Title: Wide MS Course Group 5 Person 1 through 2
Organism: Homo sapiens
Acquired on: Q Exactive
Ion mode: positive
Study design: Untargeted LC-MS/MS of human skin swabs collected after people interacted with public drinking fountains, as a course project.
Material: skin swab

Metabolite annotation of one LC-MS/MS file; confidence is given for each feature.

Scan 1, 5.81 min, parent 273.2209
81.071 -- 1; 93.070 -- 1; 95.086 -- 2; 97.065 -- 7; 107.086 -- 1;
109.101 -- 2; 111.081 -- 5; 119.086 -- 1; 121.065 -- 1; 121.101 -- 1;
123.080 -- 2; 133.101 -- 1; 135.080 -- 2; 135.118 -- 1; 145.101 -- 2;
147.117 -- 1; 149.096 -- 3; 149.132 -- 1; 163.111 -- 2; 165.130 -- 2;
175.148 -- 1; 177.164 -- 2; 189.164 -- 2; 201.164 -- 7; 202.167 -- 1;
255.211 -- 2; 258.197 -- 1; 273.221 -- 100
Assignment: Likely formula C19H28O ([M+H]+, ion C19H29O+).
Fragment ions: 93.070 C7H9+ | 95.086 C7H11+ | 97.065 C6H9O+ | 107.086 C8H11+ | 109.101 C8H13+ | 111.081 C7H11O+ | 119.086 C9H11+ | 121.065 C8H9O+ | 121.101 C9H13+ | 133.101 C10H13+ | 135.080 C9H11O+ | 145.101 C11H13+ | 147.117 C11H15+ | 149.096 C10H13O+ | 149.132 C11H17+ | 163.111 C11H15O+ | 175.148 C13H19+ loss of C6H10O | 177.164 C13H21+ loss of C6H8O | 189.164 C14H21+ loss of C5H8O | 201.164 C15H21+ loss of C4H8O | 255.211 C19H27+ loss of H2O | 258.197 C18H26O+• | 273.221 C19H29O+ precursor

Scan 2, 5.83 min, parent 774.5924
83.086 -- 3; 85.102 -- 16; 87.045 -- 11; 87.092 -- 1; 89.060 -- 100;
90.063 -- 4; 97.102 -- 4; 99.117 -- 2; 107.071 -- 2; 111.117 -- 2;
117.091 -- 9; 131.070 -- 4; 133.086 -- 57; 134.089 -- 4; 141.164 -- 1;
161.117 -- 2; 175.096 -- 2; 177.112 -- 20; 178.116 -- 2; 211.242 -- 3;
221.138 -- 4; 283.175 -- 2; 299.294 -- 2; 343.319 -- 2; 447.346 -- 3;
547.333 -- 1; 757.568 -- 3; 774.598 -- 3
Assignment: Likely formula C39H80O13 ([M+NH4]+, ion C39H84NO13+). Class: Organooxygen compounds.
Fragment ions: 85.102 C6H13+ | 87.045 C4H7O2+ | 89.060 C4H9O2+ | 97.102 C7H13+ | 117.091 C6H13O2+ | 133.086 C6H13O3+ | 177.112 C8H17O4+ | 774.598 C39H84NO13+ precursor
Candidates for C39H80O13 [M+NH4]+, with the chance of each: CCCCCCCCCCCCCCCOCCOCCOCCOCCOCCOCCOCCOCCOCCOCCOCCOCCO, p=0.49 | not listed, p=0.51

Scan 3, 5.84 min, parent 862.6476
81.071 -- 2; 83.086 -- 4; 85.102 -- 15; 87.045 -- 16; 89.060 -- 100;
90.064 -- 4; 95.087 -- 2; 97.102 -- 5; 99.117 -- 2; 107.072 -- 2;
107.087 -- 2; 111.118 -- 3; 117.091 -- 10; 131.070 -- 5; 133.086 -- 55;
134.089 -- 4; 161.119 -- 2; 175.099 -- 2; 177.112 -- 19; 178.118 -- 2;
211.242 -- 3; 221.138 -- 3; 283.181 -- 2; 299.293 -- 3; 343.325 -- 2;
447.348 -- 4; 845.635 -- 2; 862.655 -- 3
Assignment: Likely formula C43H88O15 ([M+NH4]+, ion C43H92NO15+). Class: Organooxygen compounds.
Fragment ions: 85.102 C6H13+ | 87.045 C4H7O2+ | 89.060 C4H9O2+ | 97.102 C7H13+ | 117.091 C6H13O2+ | 131.070 C6H11O3+ | 133.086 C6H13O3+ | 177.112 C8H17O4+ | 862.655 C43H92NO15+ precursor
Candidates for C43H88O15 [M+NH4]+, with the chance of each: CCCCCCCCCCCCCCCOCCOCCOCCOCCOCCOCCOCCOCCOCCOCCOCCOCCOCCOCCO, p=0.30 | not listed, p=0.70

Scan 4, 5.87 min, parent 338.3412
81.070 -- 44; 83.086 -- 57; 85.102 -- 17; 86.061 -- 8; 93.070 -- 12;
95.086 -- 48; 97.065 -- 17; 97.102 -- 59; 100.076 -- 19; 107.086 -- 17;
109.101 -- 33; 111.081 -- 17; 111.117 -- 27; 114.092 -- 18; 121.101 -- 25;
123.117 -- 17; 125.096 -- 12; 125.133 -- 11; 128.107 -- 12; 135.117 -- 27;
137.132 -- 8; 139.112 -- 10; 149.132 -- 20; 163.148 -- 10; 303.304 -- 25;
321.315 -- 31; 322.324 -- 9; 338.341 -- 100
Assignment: Ion formula C22H44NO+; adduct and structure open. Class: Fatty Acyls.
Fragment ions: 81.070 C6H9+ | 83.086 C6H11+ | 85.102 C6H13+ | 86.061 C4H8NO+ | 93.070 C7H9+ | 95.086 C7H11+ | 97.065 C6H9O+ | 97.102 C7H13+ | 100.076 C5H10NO+ | 107.086 C8H11+ | 109.101 C8H13+ | 111.081 C7H11O+ | 111.117 C8H15+ | 114.092 C6H12NO+ | 121.101 C9H13+ | 123.117 C9H15+ | 125.133 C9H17+ | 128.107 C7H14NO+ | 135.117 C10H15+ | 137.132 C10H17+ | 139.112 C9H15O+ | 149.132 C11H17+ | 163.148 C12H19+ | 303.304 C22H39+ loss of H2O + NH3 | 321.315 C22H41O+ loss of NH3 | 338.341 C22H44NO+ precursor

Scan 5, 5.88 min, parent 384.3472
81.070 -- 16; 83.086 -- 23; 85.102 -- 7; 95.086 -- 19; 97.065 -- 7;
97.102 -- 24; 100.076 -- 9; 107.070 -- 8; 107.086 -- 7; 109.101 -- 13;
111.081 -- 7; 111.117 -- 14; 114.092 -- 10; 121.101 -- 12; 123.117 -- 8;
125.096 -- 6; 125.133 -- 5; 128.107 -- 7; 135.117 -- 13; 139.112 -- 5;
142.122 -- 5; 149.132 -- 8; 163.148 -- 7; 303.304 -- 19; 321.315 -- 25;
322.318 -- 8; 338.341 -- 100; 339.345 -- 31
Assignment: Likely formula C23H45NO3 ([M+H]+, ion C23H46NO3+).
Fragment ions: 81.070 C6H9+ | 83.086 C6H11+ | 85.102 C6H13+ | 95.086 C7H11+ | 97.065 C6H9O+ | 97.102 C7H13+ | 100.076 C5H10NO+ | 107.070 C4H11O3+ | 107.086 C8H11+ | 109.101 C8H13+ | 111.081 C7H11O+ | 111.117 C8H15+ | 114.092 C6H12NO+ | 121.101 C9H13+ | 123.117 C9H15+ | 125.133 C9H17+ | 128.107 C7H14NO+ | 135.117 C10H15+ | 139.112 C9H15O+ | 142.122 C8H16NO+ | 149.132 C11H17+ | 163.148 C12H19+ | 303.304 C22H39+ loss of CH7NO3 | 321.315 C22H41O+ loss of CH5NO2 | 338.341 C22H44NO+ loss of CH2O2
Candidates for C23H45NO3 [M+H]+, with the chance of each: 23-amino-23-oxotricosanoic acid, NC(=O)CCCCCCCCCCCCCCCCCCCCCC(=O)O, p=0.09 | 2-amino-8-oxotricosanoic acid, CCCCCCCCCCCCCCCC(=O)CCCCCC(N)C(=O)O, p=0.05 | not listed, p=0.86

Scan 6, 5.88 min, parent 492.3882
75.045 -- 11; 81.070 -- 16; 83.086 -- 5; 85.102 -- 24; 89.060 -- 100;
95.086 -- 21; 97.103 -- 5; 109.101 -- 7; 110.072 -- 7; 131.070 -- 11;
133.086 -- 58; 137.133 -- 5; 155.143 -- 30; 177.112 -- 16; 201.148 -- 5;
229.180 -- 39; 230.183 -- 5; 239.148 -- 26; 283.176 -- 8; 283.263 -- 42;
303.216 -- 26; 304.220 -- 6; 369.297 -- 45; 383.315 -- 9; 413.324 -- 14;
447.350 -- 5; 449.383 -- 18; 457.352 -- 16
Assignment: Likely formula C26H50O7 ([M+NH4]+, ion C26H54NO7+). Class: Glycerolipids.
Fragment ions: 75.045 C3H7O2+ | 81.070 C6H9+ | 83.086 C6H11+ | 85.102 C6H13+ | 95.086 C7H11+ | 109.101 C8H13+ | 131.070 C6H11O3+ | 137.133 C10H17+ | 155.143 C10H19O+ | 201.148 C11H21O3+ | 229.180 C13H25O3+ | 239.148 C10H23O6+ | 283.176 C12H27O7+ | 283.263 C18H35O2+ | 303.216 C16H31O5+ | 383.315 C23H43O4+ | 449.383 C25H53O6+ loss of HNCO | 457.352 C26H49O6+ loss of H2O + NH3

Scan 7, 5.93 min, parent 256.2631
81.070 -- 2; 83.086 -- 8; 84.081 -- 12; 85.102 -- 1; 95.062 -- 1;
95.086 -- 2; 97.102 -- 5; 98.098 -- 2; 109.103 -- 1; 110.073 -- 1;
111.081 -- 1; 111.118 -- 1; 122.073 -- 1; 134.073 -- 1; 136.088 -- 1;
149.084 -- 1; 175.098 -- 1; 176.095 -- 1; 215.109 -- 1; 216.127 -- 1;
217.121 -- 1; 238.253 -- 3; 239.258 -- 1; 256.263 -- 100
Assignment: Likely formula C16H33NO ([M+H]+, ion C16H34NO+).
Fragment ions: 81.070 C6H9+ | 83.086 C6H11+ | 84.081 C5H10N+ | 95.086 C7H11+ | 97.102 C7H13+ | 111.081 C7H11O+ | 238.253 C16H32N+ loss of H2O | 256.263 C16H34NO+ precursor

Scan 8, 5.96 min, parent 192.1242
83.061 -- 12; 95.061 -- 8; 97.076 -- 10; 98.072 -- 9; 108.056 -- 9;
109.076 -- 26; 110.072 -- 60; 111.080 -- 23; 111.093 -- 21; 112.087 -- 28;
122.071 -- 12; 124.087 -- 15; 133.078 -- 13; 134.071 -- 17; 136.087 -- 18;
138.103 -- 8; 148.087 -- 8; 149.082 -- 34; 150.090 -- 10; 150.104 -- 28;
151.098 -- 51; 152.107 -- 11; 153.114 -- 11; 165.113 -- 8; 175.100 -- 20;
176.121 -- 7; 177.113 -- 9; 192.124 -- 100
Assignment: Ion formula C9H14N5+; adduct and structure open.
Fragment ions: 83.061 C4H7N2+ | 95.061 C5H7N2+ loss of C4H7N3 | 97.076 C5H9N2+ loss of C4H5N3 | 98.072 C4H8N3+ loss of C5H6N2 | 108.056 C5H6N3+ loss of C4H8N2 | 109.076 C6H9N2+ loss of C3H5N3 | 110.072 C5H8N3+ loss of C4H6N2 | 112.087 C5H10N3+ loss of C4H4N2 | 122.071 C6H8N3+ loss of C3H6N2 | 124.087 C6H10N3+ loss of C3H4N2 | 134.071 C7H8N3+ loss of C2H6N2 | 136.087 C7H10N3+ loss of C2H4N2 | 138.103 C7H12N3+ loss of C2H2N2 | 148.087 C8H10N3+ loss of CH4N2 | 149.082 C7H9N4+ loss of C2H5N | 150.090 C7H10N4+• | 151.098 C7H11N4+ loss of C2H3N | 153.114 C7H13N4+ loss of C2HN | 165.113 C8H13N4+ loss of HCN | 192.124 C9H14N5+ precursor

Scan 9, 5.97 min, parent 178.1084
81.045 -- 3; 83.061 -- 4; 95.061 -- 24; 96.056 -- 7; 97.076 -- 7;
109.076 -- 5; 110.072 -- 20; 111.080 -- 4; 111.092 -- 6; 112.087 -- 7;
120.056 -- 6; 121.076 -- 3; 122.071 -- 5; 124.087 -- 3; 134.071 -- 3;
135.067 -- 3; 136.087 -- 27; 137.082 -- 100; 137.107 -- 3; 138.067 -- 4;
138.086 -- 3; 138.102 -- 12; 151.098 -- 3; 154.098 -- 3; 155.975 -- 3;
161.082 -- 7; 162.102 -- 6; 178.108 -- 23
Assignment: Ion formula C8H12N5+; adduct and structure open.
Fragment ions: 95.061 C5H7N2+ loss of C3H5N3 | 96.056 C4H6N3+ loss of C4H6N2 | 97.076 C5H9N2+ loss of C3H3N3 | 109.076 C6H9N2+ loss of C2H3N3 | 110.072 C5H8N3+ loss of C3H4N2 | 111.092 C6H11N2+ loss of C2HN3 | 112.087 C5H10N3+ loss of C3H2N2 | 120.056 C6H6N3+ loss of C2H6N2 | 122.071 C6H8N3+ loss of C2H4N2 | 136.087 C7H10N3+ loss of CH2N2 | 137.082 C6H9N4+ loss of C2H3N | 138.102 C7H12N3+ loss of CN2 | 161.082 C8H9N4+ loss of NH3 | 178.108 C8H12N5+ precursor

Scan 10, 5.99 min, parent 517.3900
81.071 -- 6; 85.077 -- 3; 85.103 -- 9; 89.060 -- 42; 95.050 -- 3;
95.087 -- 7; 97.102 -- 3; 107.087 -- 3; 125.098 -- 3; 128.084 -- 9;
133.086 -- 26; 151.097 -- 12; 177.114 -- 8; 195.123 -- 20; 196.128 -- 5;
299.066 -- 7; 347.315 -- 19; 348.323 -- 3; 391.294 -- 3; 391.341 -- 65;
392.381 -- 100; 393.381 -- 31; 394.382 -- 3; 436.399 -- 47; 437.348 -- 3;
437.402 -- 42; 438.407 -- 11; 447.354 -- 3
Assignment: Unassigned.

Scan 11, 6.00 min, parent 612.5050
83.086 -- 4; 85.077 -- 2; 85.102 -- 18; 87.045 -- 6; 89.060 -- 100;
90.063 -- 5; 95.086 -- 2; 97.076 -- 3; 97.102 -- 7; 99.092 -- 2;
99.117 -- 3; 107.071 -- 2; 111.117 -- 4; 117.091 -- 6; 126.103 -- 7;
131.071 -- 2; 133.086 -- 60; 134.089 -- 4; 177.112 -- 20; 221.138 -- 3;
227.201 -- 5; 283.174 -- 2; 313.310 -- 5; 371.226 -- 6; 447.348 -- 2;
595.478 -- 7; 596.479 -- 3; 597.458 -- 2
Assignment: Likely formula C32H66O9 ([M+NH4]+, ion C32H70NO9+).
Fragment ions: 83.086 C6H11+ | 85.102 C6H13+ | 87.045 C4H7O2+ | 97.102 C7H13+ | 111.117 C8H15+ | 117.091 C6H13O2+ | 227.201 C14H27O2+ | 313.310 C20H41O2+ | 371.226 C16H35O9+ | 595.478 C32H67O9+ loss of NH3
Candidates for C32H66O9 [M+NH4]+, with the chance of each: CCCCCCCCCCCCCCCCOCCOCCOCCOCCOCCOCCOCCOCCO, p=0.52 | not listed, p=0.48

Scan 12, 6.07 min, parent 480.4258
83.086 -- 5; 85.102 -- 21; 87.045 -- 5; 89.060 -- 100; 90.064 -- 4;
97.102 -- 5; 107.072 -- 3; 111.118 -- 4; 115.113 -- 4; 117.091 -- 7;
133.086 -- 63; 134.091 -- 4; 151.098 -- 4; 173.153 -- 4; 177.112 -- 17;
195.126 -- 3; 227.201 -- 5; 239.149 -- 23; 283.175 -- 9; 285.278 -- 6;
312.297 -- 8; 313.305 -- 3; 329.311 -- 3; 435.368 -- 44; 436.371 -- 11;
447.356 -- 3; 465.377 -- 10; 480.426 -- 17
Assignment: Likely formula C26H54O6 ([M+NH4]+, ion C26H58NO6+).
Fragment ions: 83.086 C6H11+ | 85.102 C6H13+ | 87.045 C4H7O2+ | 97.102 C7H13+ | 117.091 C6H13O2+ | 173.153 C10H21O2+ | 227.201 C14H27O2+ | 239.149 C10H23O6+ | 435.368 C24H51O6+ loss of C2H7N | 480.426 C26H58NO6+ precursor
Candidates for C26H54O6 [M+NH4]+, with the chance of each: 2-[2-[2-[2-(2-hexadecoxyethoxy)ethoxy]ethoxy]ethoxy]ethanol, CCCCCCCCCCCCCCCCOCCOCCOCCOCCOCCO, p=0.51 | not listed, p=0.49
